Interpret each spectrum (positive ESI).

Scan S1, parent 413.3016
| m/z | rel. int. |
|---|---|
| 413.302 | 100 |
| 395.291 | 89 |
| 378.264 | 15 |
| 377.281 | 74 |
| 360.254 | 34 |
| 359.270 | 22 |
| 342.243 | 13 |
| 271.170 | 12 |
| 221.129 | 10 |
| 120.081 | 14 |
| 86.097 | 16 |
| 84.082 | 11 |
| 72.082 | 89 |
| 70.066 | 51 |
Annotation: Ion C22H41N2O5+, likely [M+H]+ of C22H40N2O5; structure open. (p = 0.90). RT = 9.6 min.
Peak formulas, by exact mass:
- m/z 413.302 precursor
- m/z 395.291 C22H39N2O4+ (H2O lost)
- m/z 378.264 C22H36NO4+ (H2O + NH3 lost)
- m/z 377.281 C22H37N2O3+ (2 H2O lost)
- m/z 360.254 C22H34NO3+ (2 H2O + NH3 lost)
- m/z 359.270 C22H35N2O2+ (3 H2O lost)
- m/z 342.243 C22H32NO2+ (H9NO3 lost)
- m/z 221.129 C12H17N2O2+ (C10H24O3 lost)
- m/z 120.081 C8H10N+
- m/z 86.097 C5H12N+
- m/z 84.082 C5H10N+
- m/z 72.082 C4H10N+
- m/z 70.066 C4H8N+

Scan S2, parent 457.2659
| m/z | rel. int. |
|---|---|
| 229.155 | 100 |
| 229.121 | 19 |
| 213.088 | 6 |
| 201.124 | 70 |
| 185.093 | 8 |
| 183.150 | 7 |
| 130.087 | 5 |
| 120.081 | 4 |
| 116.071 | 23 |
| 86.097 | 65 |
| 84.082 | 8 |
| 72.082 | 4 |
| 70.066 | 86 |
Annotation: Composition C21H37N4O7+; not identified further. Likely class: Polypeptides. (p = 1.00). RT = 9.6 min.
Peak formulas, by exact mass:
- m/z 229.155 C11H21N2O3+
- m/z 213.088 C9H13N2O4+
- m/z 201.124 C9H17N2O3+
- m/z 185.093 C8H13N2O3+
- m/z 183.150 C10H19N2O+
- m/z 130.087 C6H12NO2+
- m/z 120.081 C8H10N+
- m/z 116.071 C5H10NO2+
- m/z 86.097 C5H12N+
- m/z 84.082 C5H10N+
- m/z 72.082 C4H10N+
- m/z 70.066 C4H8N+

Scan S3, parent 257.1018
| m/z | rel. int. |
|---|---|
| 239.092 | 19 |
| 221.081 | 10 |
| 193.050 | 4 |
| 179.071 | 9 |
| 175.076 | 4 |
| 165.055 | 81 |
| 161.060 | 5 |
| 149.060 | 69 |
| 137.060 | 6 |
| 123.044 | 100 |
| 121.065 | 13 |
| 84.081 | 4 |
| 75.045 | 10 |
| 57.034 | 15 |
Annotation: Ion C12H17O6+, likely [M+H]+ of C12H16O6; structure open. (p = 0.87). RT = 9.6 min.
Peak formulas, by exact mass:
- m/z 239.092 C12H15O5+ (H2O lost)
- m/z 221.081 C12H13O4+ (2 H2O lost)
- m/z 193.050 C10H9O4+ (C2H8O2 lost)
- m/z 179.071 C10H11O3+ (C2H6O3 lost)
- m/z 165.055 C9H9O3+ (C3H8O3 lost)
- m/z 161.060 C10H9O2+ (C2H8O4 lost)
- m/z 149.060 C9H9O2+ (C3H8O4 lost)
- m/z 137.060 C8H9O2+ (C4H8O4 lost)
- m/z 123.044 C7H7O2+ (C5H10O4 lost)
- m/z 121.065 C8H9O+ (C4H8O5 lost)
- m/z 75.045 C3H7O2+ (C9H10O4 lost)
- m/z 57.034 C3H5O+

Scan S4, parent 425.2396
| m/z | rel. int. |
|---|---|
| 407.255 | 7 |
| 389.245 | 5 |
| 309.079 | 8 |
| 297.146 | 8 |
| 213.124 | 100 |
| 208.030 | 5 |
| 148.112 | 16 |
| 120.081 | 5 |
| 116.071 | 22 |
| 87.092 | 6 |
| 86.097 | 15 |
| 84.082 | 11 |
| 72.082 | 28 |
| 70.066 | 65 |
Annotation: Composition C20H33N4O6+; not identified further. Likely class: Polypeptides. (p = 0.99). RT = 9.6 min.
Peak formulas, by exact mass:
- m/z 297.146 C14H21N2O5+ (C6H12N2O lost)
- m/z 213.124 C10H17N2O3+
- m/z 148.112 C10H14N+
- m/z 120.081 C8H10N+
- m/z 116.071 C5H10NO2+
- m/z 87.092 C4H11N2+
- m/z 86.097 C5H12N+
- m/z 84.082 C5H10N+
- m/z 72.082 C4H10N+
- m/z 70.066 C4H8N+

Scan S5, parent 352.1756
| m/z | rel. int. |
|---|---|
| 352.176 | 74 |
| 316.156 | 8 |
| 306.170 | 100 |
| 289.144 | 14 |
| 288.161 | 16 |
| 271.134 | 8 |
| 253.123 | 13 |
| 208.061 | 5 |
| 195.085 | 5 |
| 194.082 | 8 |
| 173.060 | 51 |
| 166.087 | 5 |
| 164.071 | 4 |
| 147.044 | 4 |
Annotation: Ion C18H26NO6+, likely [M+H]+ of C18H25NO6; structure open. (p = 0.86). RT = 9.6 min.
Candidates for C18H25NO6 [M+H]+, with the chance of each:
- 0.15 O=C(O)CCCCCCCC1NC(C(=O)O)Cc2cc(O)c(O)cc21 (in silico)
- 0.85 not listed
Peak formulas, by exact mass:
- m/z 352.176 precursor
- m/z 316.156 C18H22NO4+ (2 H2O lost)
- m/z 306.170 C17H24NO4+ (CH2O2 lost)
- m/z 289.144 C17H21O4+ (CH5NO2 lost)
- m/z 288.161 C17H22NO3+ (CH2O2 + H2O lost)
- m/z 271.134 C17H19O3+ (CH7NO3 lost)
- m/z 253.123 C17H17O2+ (CH9NO4 lost)
- m/z 208.061 C10H10NO4+ (C8H16O2 lost)
- m/z 194.082 C10H12NO3+ (C8H14O3 lost)
- m/z 173.060 C11H9O2+ (C7H17NO4 lost)
- m/z 166.087 C9H12NO2+ (C9H14O4 lost)
- m/z 164.071 C9H10NO2+ (C9H16O4 lost)
- m/z 147.044 C9H7O2+

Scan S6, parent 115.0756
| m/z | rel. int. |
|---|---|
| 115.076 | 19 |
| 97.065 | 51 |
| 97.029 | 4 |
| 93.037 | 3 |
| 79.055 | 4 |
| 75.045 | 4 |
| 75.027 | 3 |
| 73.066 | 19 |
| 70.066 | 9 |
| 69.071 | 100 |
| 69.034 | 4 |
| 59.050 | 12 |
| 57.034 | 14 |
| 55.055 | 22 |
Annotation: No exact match. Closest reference: Mevalolactone, CC1(O)CCOC(=O)C1 ([M+H]+ 131.0703), shifted by -15.9949 (-O). Formula C6H10O2, [M+H]+. Suggests one oxygen fewer (a deoxy form). The scaffold is a hypothesis. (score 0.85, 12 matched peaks). RT = 9.6 min.
Peak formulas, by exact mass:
- m/z 115.076 precursor
- m/z 97.065 C6H9O+ (H2O lost)
- m/z 79.055 C6H7+ (2 H2O lost)
- m/z 73.066 C4H9O+ (C2H2O lost)
- m/z 69.071 C5H9+ (CH2O2 lost)
- m/z 69.034 C4H5O+ (C2H6O lost)
- m/z 59.050 C3H7O+ (C3H4O lost)
- m/z 55.055 C4H7+ (C2H4O2 lost)

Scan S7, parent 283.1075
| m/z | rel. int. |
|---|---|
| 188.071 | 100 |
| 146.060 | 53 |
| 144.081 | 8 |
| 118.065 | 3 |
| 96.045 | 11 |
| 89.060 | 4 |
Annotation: Composition C16H15N2O3+; not identified further. (p = 0.94). RT = 9.6 min.
Candidates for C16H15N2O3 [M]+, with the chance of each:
- 0.23 O=C(O)C(Cc1c[nH]c2ccccc12)[n+]1cccc(O)c1 (in silico)
- 0.77 not listed
Peak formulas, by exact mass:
- m/z 188.071 C11H10NO2+ (C5H5NO lost)
- m/z 146.060 C9H8NO+ (C7H7NO2 lost)
- m/z 144.081 C10H10N+ (C6H5NO3 lost)
- m/z 96.045 C5H6NO+ (C11H9NO2 lost)

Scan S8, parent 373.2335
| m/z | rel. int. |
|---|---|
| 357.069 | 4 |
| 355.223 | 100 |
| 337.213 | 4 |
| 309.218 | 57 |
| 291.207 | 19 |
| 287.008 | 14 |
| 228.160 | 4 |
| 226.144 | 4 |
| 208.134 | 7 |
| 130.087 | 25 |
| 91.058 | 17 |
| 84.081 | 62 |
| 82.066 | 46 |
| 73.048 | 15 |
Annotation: Ion C18H33N2O6+, likely [M+H]+ of C18H32N2O6; structure open. Likely class: Carboxylic acids and derivatives. (p = 0.92). RT = 9.6 min.
Peak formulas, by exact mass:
- m/z 355.223 C18H31N2O5+ (H2O lost)
- m/z 337.213 C18H29N2O4+ (2 H2O lost)
- m/z 309.218 C17H29N2O3+ (CH2O2 + H2O lost)
- m/z 291.207 C17H27N2O2+ (CH6O4 lost)
- m/z 208.134 C12H18NO2+ (C6H15NO4 lost)
- m/z 130.087 C6H12NO2+
- m/z 84.081 C5H10N+
- m/z 82.066 C5H8N+

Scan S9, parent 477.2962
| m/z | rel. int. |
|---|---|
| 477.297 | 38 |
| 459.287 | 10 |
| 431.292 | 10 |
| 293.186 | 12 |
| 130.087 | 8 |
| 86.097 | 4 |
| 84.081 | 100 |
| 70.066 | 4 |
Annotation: Composition C26H41N2O6+; not identified further. (p = 0.99). RT = 9.6 min.
Candidates, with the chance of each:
- 0.08 CCCCCC(O)C=CC1=C(CC=CCCCC(=O)O)C(C)(O)N(CCCCC(N)C(=O)O)C1=O as [M+H-H2O]+
- 0.04 CCCCCC(=O)C=CC1=C(CC=CCCCC(=O)O)C(C)N(CCCCC(N)C(=O)O)C1=O as [M+H]+ (in silico)
- 0.88 not listed
Peak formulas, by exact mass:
- m/z 477.297 precursor
- m/z 459.287 C26H39N2O5+ (H2O lost)
- m/z 431.292 C25H39N2O4+ (CH2O2 lost)
- m/z 293.186 C16H25N2O3+ (C10H16O3 lost)
- m/z 130.087 C6H12NO2+
- m/z 84.081 C5H10N+
- m/z 70.066 C4H8N+

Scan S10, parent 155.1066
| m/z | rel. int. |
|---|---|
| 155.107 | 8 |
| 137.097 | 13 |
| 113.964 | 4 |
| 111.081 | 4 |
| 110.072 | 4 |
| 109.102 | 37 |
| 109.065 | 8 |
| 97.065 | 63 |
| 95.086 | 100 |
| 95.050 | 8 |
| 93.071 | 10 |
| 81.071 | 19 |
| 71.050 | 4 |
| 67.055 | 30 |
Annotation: Ion C9H15O2+, likely [M+H]+ of C9H14O2; structure open. (p = 0.86). RT = 9.6 min.
Peak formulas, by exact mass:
- m/z 155.107 precursor
- m/z 137.097 C9H13O+ (H2O lost)
- m/z 111.081 C7H11O+ (C2H4O lost)
- m/z 109.102 C8H13+ (CH2O2 lost)
- m/z 109.065 C7H9O+ (C2H6O lost)
- m/z 97.065 C6H9O+ (C3H6O lost)
- m/z 95.086 C7H11+ (C2H4O2 lost)
- m/z 95.050 C6H7O+ (C3H8O lost)
- m/z 93.071 C7H9+ (C2H6O2 lost)
- m/z 81.071 C6H9+ (C3H6O2 lost)
- m/z 71.050 C4H7O+ (C5H8O lost)
- m/z 67.055 C5H7+ (C4H8O2 lost)

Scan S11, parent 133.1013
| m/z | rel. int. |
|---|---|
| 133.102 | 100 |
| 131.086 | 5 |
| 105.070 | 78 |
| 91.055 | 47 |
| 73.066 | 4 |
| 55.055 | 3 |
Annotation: Composition C10H13+; not identified further. (p = 1.00). RT = 9.7 min.
Peak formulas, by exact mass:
- m/z 133.102 precursor
- m/z 105.070 C8H9+ (C2H4 lost)
- m/z 91.055 C7H7+ (C3H6 lost)
- m/z 55.055 C4H7+ (C6H6 lost)

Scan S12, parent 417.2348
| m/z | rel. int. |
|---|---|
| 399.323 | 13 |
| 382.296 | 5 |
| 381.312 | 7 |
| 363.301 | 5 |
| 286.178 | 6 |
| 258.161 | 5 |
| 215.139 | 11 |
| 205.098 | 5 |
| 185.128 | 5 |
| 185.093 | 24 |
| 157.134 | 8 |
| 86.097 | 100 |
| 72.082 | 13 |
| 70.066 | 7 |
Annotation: Ion C18H33N4O7+, likely [M+H]+ of C18H32N4O7; structure open. Likely class: Carboxylic acids and derivatives. (p = 0.93). RT = 9.8 min.
Peak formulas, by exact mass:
- m/z 286.178 C13H24N3O4+ (C5H9NO3 lost)
- m/z 258.161 C15H20N3O+ (C3H13NO6 lost)
- m/z 215.139 C10H19N2O3+
- m/z 205.098 C11H13N2O2+
- m/z 185.128 C9H17N2O2+
- m/z 185.093 C8H13N2O3+
- m/z 157.134 C8H17N2O+
- m/z 86.097 C5H12N+
- m/z 72.082 C4H10N+
- m/z 70.066 C4H8N+

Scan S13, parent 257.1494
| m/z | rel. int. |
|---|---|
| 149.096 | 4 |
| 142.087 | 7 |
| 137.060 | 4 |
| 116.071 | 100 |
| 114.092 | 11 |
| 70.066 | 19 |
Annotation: Ion C12H21N2O4+, likely [M+H]+ of C12H20N2O4; structure open. (p = 0.97). RT = 9.8 min.
Candidates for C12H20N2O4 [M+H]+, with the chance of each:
- 0.28 CC(=O)NC(C(=O)N1CCCC1C(=O)O)C(C)C
- 0.72 not listed
Peak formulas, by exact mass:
- m/z 142.087 C7H12NO2+ (C5H9NO2 lost)
- m/z 137.060 C8H9O2+ (C4H12N2O2 lost)
- m/z 116.071 C5H10NO2+ (C7H11NO2 lost)
- m/z 114.092 C6H12NO+ (C6H9NO3 lost)
- m/z 70.066 C4H8N+ (C8H13NO4 lost)

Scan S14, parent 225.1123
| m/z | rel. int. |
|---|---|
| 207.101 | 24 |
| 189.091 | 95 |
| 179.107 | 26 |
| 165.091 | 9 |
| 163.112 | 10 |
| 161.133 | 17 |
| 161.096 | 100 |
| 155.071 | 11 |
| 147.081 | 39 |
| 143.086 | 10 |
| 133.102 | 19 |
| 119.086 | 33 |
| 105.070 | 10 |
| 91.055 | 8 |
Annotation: Ion C12H17O4+, likely [M+H]+ of C12H16O4; structure open. (p = 0.74). RT = 9.8 min.
Peak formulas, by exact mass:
- m/z 207.101 C12H15O3+ (H2O lost)
- m/z 189.091 C12H13O2+ (2 H2O lost)
- m/z 179.107 C11H15O2+ (CH2O2 lost)
- m/z 165.091 C10H13O2+ (C2H4O2 lost)
- m/z 163.112 C11H15O+ (CH2O3 lost)
- m/z 161.096 C11H13O+ (CH2O2 + H2O lost)
- m/z 155.071 C8H11O3+ (C4H6O lost)
- m/z 147.081 C10H11O+ (C2H6O3 lost)
- m/z 143.086 C11H11+ (CH6O4 lost)
- m/z 133.102 C10H13+ (C2H4O4 lost)
- m/z 119.086 C9H11+ (C3H6O4 lost)
- m/z 105.070 C8H9+ (C4H8O4 lost)
- m/z 91.055 C7H7+ (C5H10O4 lost)

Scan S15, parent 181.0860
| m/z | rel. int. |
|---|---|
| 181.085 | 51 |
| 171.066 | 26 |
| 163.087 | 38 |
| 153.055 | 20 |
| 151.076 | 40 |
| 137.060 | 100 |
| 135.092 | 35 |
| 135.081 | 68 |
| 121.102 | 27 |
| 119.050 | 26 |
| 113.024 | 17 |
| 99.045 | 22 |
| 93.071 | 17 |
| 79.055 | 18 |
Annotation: Composition C10H13O3+; not identified further. (p = 1.00). RT = 9.8 min.
Peak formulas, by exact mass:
- m/z 181.085 precursor
- m/z 153.055 C8H9O3+ (C2H4 lost)
- m/z 151.076 C9H11O2+ (CH2O lost)
- m/z 137.060 C8H9O2+ (C2H4O lost)
- m/z 135.081 C9H11O+ (CH2O2 lost)
- m/z 119.050 C8H7O+ (C2H6O2 lost)
- m/z 113.024 C5H5O3+ (C5H8 lost)
- m/z 99.045 C5H7O2+ (C5H6O lost)
- m/z 93.071 C7H9+ (C3H4O3 lost)
- m/z 79.055 C6H7+ (C4H6O3 lost)

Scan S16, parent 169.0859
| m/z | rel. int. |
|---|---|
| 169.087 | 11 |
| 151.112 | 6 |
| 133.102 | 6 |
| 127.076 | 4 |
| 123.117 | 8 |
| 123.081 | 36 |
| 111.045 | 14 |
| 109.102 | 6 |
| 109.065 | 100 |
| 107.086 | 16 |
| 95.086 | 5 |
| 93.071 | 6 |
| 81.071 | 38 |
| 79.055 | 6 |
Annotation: Composition C9H13O3+; not identified further. May be an in-source fragment. (p = 1.00). RT = 9.8 min.
Peak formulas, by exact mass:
- m/z 169.087 precursor
- m/z 123.081 C8H11O+ (CH2O2 lost)
- m/z 111.045 C6H7O2+ (C3H6O lost)
- m/z 109.065 C7H9O+ (C2H4O2 lost)
- m/z 107.086 C8H11+ (CH2O3 lost)
- m/z 95.086 C7H11+ (C2H2O3 lost)
- m/z 93.071 C7H9+ (C2H4O3 lost)
- m/z 81.071 C6H9+ (C3H4O3 lost)
- m/z 79.055 C6H7+ (C3H6O3 lost)

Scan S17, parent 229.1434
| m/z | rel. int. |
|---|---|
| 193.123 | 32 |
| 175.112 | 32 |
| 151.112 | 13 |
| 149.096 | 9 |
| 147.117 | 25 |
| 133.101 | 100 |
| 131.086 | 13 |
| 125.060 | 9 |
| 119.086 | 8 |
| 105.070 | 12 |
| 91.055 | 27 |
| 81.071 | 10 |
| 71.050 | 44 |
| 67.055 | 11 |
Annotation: Ion C12H21O4+, likely [M+H]+ of C12H20O4; structure open. (p = 0.98). RT = 9.8 min.
Peak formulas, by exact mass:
- m/z 193.123 C12H17O2+ (2 H2O lost)
- m/z 175.112 C12H15O+ (3 H2O lost)
- m/z 151.112 C10H15O+ (C2H6O3 lost)
- m/z 149.096 C10H13O+ (C2H8O3 lost)
- m/z 147.117 C11H15+ (CH6O4 lost)
- m/z 133.101 C10H13+ (C2H8O4 lost)
- m/z 131.086 C10H11+ (C2H10O4 lost)
- m/z 125.060 C7H9O2+ (C5H12O2 lost)
- m/z 119.086 C9H11+ (C3H10O4 lost)
- m/z 105.070 C8H9+ (C4H12O4 lost)
- m/z 91.055 C7H7+ (C5H14O4 lost)
- m/z 81.071 C6H9+ (C6H12O4 lost)
- m/z 71.050 C4H7O+ (C8H14O3 lost)
- m/z 67.055 C5H7+ (C7H14O4 lost)

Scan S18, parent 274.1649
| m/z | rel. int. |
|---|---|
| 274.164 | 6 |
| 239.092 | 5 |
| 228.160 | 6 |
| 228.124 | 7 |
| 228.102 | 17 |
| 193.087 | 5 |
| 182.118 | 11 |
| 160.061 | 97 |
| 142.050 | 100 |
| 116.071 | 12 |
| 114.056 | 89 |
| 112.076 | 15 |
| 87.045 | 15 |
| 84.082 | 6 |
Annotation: Ion C13H24NO5+, likely [M+H]+ of C13H23NO5; structure open. Likely class: Carboxylic acids and derivatives. (p = 0.95). RT = 9.8 min.
Candidates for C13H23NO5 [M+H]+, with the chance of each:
- 0.21 CCCCCC(=O)CC(NCCCC(=O)O)C(=O)O (in silico)
- 0.79 not listed
Peak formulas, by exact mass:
- m/z 274.164 precursor
- m/z 228.160 C12H22NO3+ (CH2O2 lost)
- m/z 228.124 C11H18NO4+ (C2H6O lost)
- m/z 193.087 C11H13O3+ (C2H11NO2 lost)
- m/z 182.118 C10H16NO2+ (C3H8O3 lost)
- m/z 160.061 C6H10NO4+ (C7H14O lost)
- m/z 142.050 C6H8NO3+ (C7H16O2 lost)
- m/z 116.071 C5H10NO2+ (C8H14O3 lost)
- m/z 114.056 C5H8NO2+ (C8H16O3 lost)
- m/z 112.076 C6H10NO+ (C7H14O4 lost)
- m/z 87.045 C4H7O2+ (C9H17NO3 lost)
- m/z 84.082 C5H10N+ (C8H14O5 lost)

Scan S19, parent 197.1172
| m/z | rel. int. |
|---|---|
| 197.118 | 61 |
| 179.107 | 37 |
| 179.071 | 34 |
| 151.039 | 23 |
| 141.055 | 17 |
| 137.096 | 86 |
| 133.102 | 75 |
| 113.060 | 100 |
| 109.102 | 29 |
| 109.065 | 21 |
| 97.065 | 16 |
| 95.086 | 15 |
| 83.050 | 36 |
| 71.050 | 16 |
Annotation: Ion C11H17O3+, likely [M+H]+ of C11H16O3; structure open. (p = 0.75). RT = 9.8 min.
Candidates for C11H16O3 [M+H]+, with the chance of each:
- 0.06 Loliolide, CC1(C)CC(O)CC2(C)OC(=O)C=C12
- 0.04 3-Oxo-2(R)-(2Z)2-penten-1(R)-yl-cyclopentaneacetic acid, CC=CCC1CC(=O)CC1CC(=O)O
- 0.90 not listed
Peak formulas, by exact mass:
- m/z 197.118 precursor
- m/z 179.107 C11H15O2+ (H2O lost)
- m/z 141.055 C7H9O3+ (C4H8 lost)
- m/z 137.096 C9H13O+ (C2H4O2 lost)
- m/z 133.102 C10H13+ (CH2O2 + H2O lost)
- m/z 113.060 C6H9O2+ (C5H8O lost)
- m/z 109.102 C8H13+ (C3H4O3 lost)
- m/z 109.065 C7H9O+ (C4H8O2 lost)
- m/z 97.065 C6H9O+ (C5H8O2 lost)
- m/z 95.086 C7H11+ (C4H6O3 lost)
- m/z 83.050 C5H7O+ (C6H10O2 lost)
- m/z 71.050 C4H7O+ (C7H10O2 lost)

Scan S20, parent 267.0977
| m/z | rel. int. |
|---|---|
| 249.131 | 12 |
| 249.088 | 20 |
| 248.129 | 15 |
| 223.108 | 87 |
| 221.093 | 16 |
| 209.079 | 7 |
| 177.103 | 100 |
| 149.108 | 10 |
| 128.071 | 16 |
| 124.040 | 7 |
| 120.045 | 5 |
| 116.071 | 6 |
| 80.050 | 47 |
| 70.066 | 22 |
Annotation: Ion C12H15N2O5+, likely [M+H]+ of C12H14N2O5; structure open. (p = 0.84). RT = 9.8 min.
Candidates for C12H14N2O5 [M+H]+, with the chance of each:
- 0.09 O=C(O)c1cccn1CC(=O)N1CCCC1C(=O)O (in silico)
- 0.07 O=C(O)c1ccn(CC(=O)N2CCCC2C(=O)O)c1 (in silico)
- 0.84 not listed
Peak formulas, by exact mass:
- m/z 249.088 C12H13N2O4+ (H2O lost)
- m/z 223.108 C11H15N2O3+ (CO2 lost)
- m/z 221.093 C11H13N2O3+ (CH2O2 lost)
- m/z 177.103 C10H13N2O+ (C2H2O4 lost)
- m/z 149.108 C9H13N2+ (C3H2O5 lost)
- m/z 128.071 C6H10NO2+ (C6H5NO3 lost)
- m/z 124.040 C6H6NO2+ (C6H9NO3 lost)
- m/z 120.045 C7H6NO+ (C5H9NO4 lost)
- m/z 116.071 C5H10NO2+ (C7H5NO3 lost)
- m/z 80.050 C5H6N+ (C7H9NO5 lost)
- m/z 70.066 C4H8N+ (C8H7NO5 lost)

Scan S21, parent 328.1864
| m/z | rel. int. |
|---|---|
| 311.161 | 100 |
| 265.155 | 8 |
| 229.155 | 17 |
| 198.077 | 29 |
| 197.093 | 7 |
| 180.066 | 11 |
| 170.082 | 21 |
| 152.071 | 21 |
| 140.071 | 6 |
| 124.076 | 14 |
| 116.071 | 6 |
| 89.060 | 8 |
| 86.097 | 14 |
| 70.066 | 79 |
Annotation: Composition C15H26N3O5+; not identified further. (p = 0.92). RT = 9.8 min.
Peak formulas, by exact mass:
- m/z 311.161 C15H23N2O5+ (NH3 lost)
- m/z 265.155 C14H21N2O3+ (CH5NO2 lost)
- m/z 229.155 C11H21N2O3+ (C4H5NO2 lost)
- m/z 198.077 C9H12NO4+ (C6H14N2O lost)
- m/z 197.093 C9H13N2O3+ (C6H13NO2 lost)
- m/z 180.066 C9H10NO3+ (C6H16N2O2 lost)
- m/z 170.082 C8H12NO3+ (C7H14N2O2 lost)
- m/z 152.071 C8H10NO2+ (C7H16N2O3 lost)
- m/z 140.071 C7H10NO2+ (C8H16N2O3 lost)
- m/z 124.076 C7H10NO+
- m/z 116.071 C5H10NO2+
- m/z 89.060 C4H9O2+
- m/z 86.097 C5H12N+
- m/z 70.066 C4H8N+

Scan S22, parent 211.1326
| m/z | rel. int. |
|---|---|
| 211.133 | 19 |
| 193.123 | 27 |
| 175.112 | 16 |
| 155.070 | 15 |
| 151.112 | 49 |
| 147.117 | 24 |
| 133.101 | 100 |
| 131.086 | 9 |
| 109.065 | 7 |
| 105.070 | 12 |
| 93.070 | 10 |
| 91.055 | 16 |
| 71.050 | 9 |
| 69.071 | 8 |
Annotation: Level 2: Jasmonic acid | C12H18O3 | [M+H]+ | CCC=CCC1C(=O)CCC1CC(=O)O. (Lipids and lipid-like molecules > Fatty Acyls). RT = 9.9 min.
Peak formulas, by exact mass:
- m/z 211.133 precursor
- m/z 193.123 C12H17O2+ (H2O lost)
- m/z 175.112 C12H15O+ (2 H2O lost)
- m/z 155.070 C8H11O3+ (*CC1C(=O)CCC1CC(=O)O)
- m/z 151.112 C10H15O+ (*C1CCC(=O)C1CC=CCC)
- m/z 147.117 C11H15+ (CH2O2 + H2O lost)
- m/z 133.101 C10H13+ (C2H6O3 lost)
- m/z 131.086 C10H11+ (C2H8O3 lost)
- m/z 109.065 C7H9O+ (C5H10O2 lost)
- m/z 105.070 C8H9+ (C4H10O3 lost)
- m/z 93.070 C7H9+ (C5H10O3 lost)
- m/z 91.055 C7H7+ (C5H12O3 lost)
- m/z 71.050 C4H7O+ (C8H12O2 lost)
- m/z 69.071 C5H9+ (*CC=CCC)

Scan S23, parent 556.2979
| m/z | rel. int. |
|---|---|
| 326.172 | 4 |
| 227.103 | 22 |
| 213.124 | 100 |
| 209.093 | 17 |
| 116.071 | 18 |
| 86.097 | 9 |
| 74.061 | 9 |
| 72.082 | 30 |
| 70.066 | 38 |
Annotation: Ion C25H42N5O9+, likely [M+H]+ of C25H41N5O9; structure open. Likely class: Polypeptides. (p = 0.98). RT = 9.9 min.
Candidates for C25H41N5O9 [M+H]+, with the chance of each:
- 0.20 CC(=O)NC(C(=O)NC(C(=O)NC(C(=O)N1CCCC1C(=O)N1CCCC1C(=O)O)C(C)C)C(C)O)C(C)O (in silico)
- 0.80 not listed
Peak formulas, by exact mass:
- m/z 227.103 C10H15N2O4+
- m/z 213.124 C10H17N2O3+
- m/z 209.093 C10H13N2O3+
- m/z 116.071 C5H10NO2+
- m/z 86.097 C5H12N+
- m/z 74.061 C3H8NO+
- m/z 72.082 C4H10N+
- m/z 70.066 C4H8N+

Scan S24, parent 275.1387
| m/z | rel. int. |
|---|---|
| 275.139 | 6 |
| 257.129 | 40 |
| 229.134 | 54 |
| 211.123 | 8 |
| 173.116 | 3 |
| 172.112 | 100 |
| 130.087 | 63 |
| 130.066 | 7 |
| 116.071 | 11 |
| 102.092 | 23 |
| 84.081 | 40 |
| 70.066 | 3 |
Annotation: Ion C15H19N2O3+, likely [M+H]+ of C15H18N2O3; structure open. (p = 0.99). RT = 9.9 min.
Candidates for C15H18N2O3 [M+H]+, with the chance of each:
- 0.12 CC(C)C(NCC(=O)c1c[nH]c2ccccc12)C(=O)O (in silico)
- 0.88 not listed
Peak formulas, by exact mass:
- m/z 275.139 precursor
- m/z 257.129 C15H17N2O2+ (H2O lost)
- m/z 229.134 C14H17N2O+ (CH2O2 lost)
- m/z 211.123 C14H15N2+ (CH2O2 + H2O lost)
- m/z 172.112 C12H14N+ (C3H5NO3 lost)
- m/z 130.087 C6H12NO2+ (C9H7NO lost)
- m/z 130.066 C9H8N+ (C6H11NO3 lost)
- m/z 116.071 C5H10NO2+ (C10H9NO lost)
- m/z 102.092 C5H12NO+ (C10H7NO2 lost)
- m/z 84.081 C5H10N+ (C10H9NO3 lost)

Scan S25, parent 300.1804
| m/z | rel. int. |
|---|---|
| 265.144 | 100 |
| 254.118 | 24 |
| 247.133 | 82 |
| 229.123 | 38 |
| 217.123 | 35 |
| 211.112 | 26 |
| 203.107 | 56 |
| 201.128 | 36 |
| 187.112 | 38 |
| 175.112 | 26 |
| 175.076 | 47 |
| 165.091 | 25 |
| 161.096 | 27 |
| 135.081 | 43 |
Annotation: Ion C15H26NO5+, likely [M+NH4]+ of C15H22O5; structure open. (p = 0.99). RT = 9.9 min.
Peak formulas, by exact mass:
- m/z 265.144 C15H21O4+ (H2O + NH3 lost)
- m/z 247.133 C15H19O3+ (2 H2O + NH3 lost)
- m/z 229.123 C15H17O2+ (H9NO3 lost)
- m/z 217.123 C14H17O2+ (CH9NO3 lost)
- m/z 211.112 C15H15O+ (H11NO4 lost)
- m/z 203.107 C13H15O2+ (C2H11NO3 lost)
- m/z 201.128 C14H17O+ (CH9NO4 lost)
- m/z 187.112 C13H15O+ (C2H11NO4 lost)
- m/z 175.112 C12H15O+ (C3H11NO4 lost)
- m/z 165.091 C10H13O2+ (C5H13NO3 lost)
- m/z 161.096 C11H13O+ (C4H13NO4 lost)
- m/z 135.081 C9H11O+ (C6H15NO4 lost)

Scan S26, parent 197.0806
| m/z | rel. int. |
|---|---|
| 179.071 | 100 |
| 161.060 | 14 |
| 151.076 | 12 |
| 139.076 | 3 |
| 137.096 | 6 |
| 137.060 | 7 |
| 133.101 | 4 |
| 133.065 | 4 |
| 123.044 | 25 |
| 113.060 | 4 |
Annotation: Ion C10H13O4+, likely [M+H]+ of C10H12O4; structure open. (p = 0.97). RT = 9.9 min.
Peak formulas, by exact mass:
- m/z 179.071 C10H11O3+ (H2O lost)
- m/z 161.060 C10H9O2+ (2 H2O lost)
- m/z 151.076 C9H11O2+ (CH2O2 lost)
- m/z 137.060 C8H9O2+ (C2H4O2 lost)
- m/z 123.044 C7H7O2+ (C3H6O2 lost)
- m/z 113.060 C6H9O2+ (C4H4O2 lost)

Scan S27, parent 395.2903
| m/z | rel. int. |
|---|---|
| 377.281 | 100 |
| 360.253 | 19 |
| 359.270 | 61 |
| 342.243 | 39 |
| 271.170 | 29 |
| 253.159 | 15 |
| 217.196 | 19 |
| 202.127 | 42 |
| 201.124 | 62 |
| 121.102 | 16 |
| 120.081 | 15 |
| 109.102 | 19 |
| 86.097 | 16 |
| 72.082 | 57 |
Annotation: Ion C22H39N2O4+, likely [M+H]+ of C22H38N2O4; structure open. (p = 0.91). RT = 9.9 min.
Peak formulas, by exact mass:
- m/z 377.281 C22H37N2O3+ (H2O lost)
- m/z 359.270 C22H35N2O2+ (2 H2O lost)
- m/z 342.243 C22H32NO2+ (2 H2O + NH3 lost)
- m/z 217.196 C16H25+ (C6H14N2O4 lost)
- m/z 201.124 C9H17N2O3+ (C13H22O lost)
- m/z 121.102 C9H13+
- m/z 120.081 C8H10N+
- m/z 109.102 C8H13+
- m/z 86.097 C5H12N+
- m/z 72.082 C4H10N+

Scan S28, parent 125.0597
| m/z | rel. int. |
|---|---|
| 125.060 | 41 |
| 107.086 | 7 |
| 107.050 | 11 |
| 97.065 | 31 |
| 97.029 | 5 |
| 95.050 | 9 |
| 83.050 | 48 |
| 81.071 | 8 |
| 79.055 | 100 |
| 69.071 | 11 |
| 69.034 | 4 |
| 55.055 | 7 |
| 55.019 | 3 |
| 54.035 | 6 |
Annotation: Composition C7H9O2+; not identified further. (p = 1.00). RT = 9.9 min.
Peak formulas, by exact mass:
- m/z 125.060 precursor
- m/z 107.050 C7H7O+ (H2O lost)
- m/z 97.065 C6H9O+ (CO lost)
- m/z 97.029 C5H5O2+ (C2H4 lost)
- m/z 95.050 C6H7O+ (CH2O lost)
- m/z 83.050 C5H7O+ (C2H2O lost)
- m/z 81.071 C6H9+ (CO2 lost)
- m/z 79.055 C6H7+ (CH2O2 lost)
- m/z 69.071 C5H9+ (C2O2 lost)
- m/z 69.034 C4H5O+ (C3H4O lost)
- m/z 55.055 C4H7+ (C3H2O2 lost)

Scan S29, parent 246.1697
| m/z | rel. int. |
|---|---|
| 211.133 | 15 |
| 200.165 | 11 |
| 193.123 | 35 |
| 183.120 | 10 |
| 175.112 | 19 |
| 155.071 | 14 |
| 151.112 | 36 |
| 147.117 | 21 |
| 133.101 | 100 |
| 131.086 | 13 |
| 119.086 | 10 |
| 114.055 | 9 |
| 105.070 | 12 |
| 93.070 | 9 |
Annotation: Ion C12H24NO4+, likely [M+NH4]+ of C12H20O4; structure open. (p = 0.99). RT = 9.9 min.
Peak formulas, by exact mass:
- m/z 211.133 C12H19O3+ (H2O + NH3 lost)
- m/z 200.165 C11H22NO2+ (CH2O2 lost)
- m/z 193.123 C12H17O2+ (2 H2O + NH3 lost)
- m/z 175.112 C12H15O+ (H9NO3 lost)
- m/z 151.112 C10H15O+ (C2H9NO3 lost)
- m/z 147.117 C11H15+ (CH9NO4 lost)
- m/z 133.101 C10H13+ (C2H11NO4 lost)
- m/z 131.086 C10H11+ (C2H13NO4 lost)
- m/z 119.086 C9H11+ (C3H13NO4 lost)
- m/z 105.070 C8H9+ (C4H15NO4 lost)
- m/z 93.070 C7H9+ (C5H15NO4 lost)

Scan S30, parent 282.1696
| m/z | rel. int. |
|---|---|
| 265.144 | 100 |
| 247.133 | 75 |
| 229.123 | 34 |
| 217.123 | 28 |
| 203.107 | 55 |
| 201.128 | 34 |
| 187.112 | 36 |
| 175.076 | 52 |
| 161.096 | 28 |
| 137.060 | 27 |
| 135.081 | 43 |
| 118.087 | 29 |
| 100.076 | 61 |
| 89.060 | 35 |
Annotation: Composition C15H24NO4+; not identified further. Likely class: Prenol lipids. (p = 1.00). RT = 9.9 min.
Peak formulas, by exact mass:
- m/z 265.144 C15H21O4+ (NH3 lost)
- m/z 247.133 C15H19O3+ (H2O + NH3 lost)
- m/z 229.123 C15H17O2+ (2 H2O + NH3 lost)
- m/z 217.123 C14H17O2+ (CH7NO2 lost)
- m/z 203.107 C13H15O2+ (C2H9NO2 lost)
- m/z 201.128 C14H17O+ (CH7NO3 lost)
- m/z 187.112 C13H15O+ (C2H9NO3 lost)
- m/z 161.096 C11H13O+ (C4H11NO3 lost)
- m/z 137.060 C8H9O2+ (C7H15NO2 lost)
- m/z 135.081 C9H11O+ (C6H13NO3 lost)

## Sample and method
Organism: Mus musculus
MS platform: Q-Exactive
Study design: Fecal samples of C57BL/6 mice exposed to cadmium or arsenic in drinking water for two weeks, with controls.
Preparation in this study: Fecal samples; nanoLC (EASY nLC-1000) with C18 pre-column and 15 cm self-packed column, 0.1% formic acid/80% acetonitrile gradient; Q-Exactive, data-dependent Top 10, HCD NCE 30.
This injection: medium: drinking water; time: 2 weeks exposure; method: nanoLC Q-Exactive positive DDA; strain: C57BL/6; material: feces
Project: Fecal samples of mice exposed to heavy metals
